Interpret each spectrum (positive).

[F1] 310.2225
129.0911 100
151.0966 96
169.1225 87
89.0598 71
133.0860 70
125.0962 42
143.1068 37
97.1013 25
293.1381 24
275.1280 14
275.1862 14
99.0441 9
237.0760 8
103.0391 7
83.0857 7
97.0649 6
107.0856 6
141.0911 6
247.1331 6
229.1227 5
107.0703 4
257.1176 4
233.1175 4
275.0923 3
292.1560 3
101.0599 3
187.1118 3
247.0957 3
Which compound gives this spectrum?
Fragments: 169.1225 C10H17O2+, 151.0966 C6H15O4+, 129.0911 C7H13O2+. C14H32NO6+; most likely C14H28O6 as [M+NH4]+. No structure assigned. (p = 1.00). Eluted at 342 s.

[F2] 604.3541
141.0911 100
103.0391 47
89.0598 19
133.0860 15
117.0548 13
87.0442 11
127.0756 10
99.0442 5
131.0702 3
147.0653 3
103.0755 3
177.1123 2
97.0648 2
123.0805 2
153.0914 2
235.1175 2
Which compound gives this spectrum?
Main product ions: 141.0911 C8H13O2+, 103.0391 C4H7O3+. C26H54NO14+; most likely C26H50O14 as [M+NH4]+. No structure assigned. (p = 0.99). Eluted at 343 s.

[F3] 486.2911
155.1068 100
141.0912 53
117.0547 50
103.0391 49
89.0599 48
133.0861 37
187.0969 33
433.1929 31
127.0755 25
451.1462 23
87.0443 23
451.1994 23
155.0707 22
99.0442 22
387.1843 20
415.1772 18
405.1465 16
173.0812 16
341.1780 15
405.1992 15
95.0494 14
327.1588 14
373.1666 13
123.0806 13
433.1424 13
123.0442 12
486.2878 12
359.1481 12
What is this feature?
Assigned ions: 155.1068 C9H15O2+, 141.0912 C8H13O2+. C21H44NO11+; most likely C21H40O11 as [M+NH4]+. No structure assigned. Class: Carboxylic acids and derivatives. (p = 0.90). Eluted at 345 s.

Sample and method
Source given for the study: Ocean Environmental Samples
Acquired on: Q Exactive
Study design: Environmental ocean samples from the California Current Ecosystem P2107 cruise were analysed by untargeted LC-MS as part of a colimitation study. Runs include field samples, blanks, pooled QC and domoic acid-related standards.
Sample metadata: method: Q Exactive
Dataset: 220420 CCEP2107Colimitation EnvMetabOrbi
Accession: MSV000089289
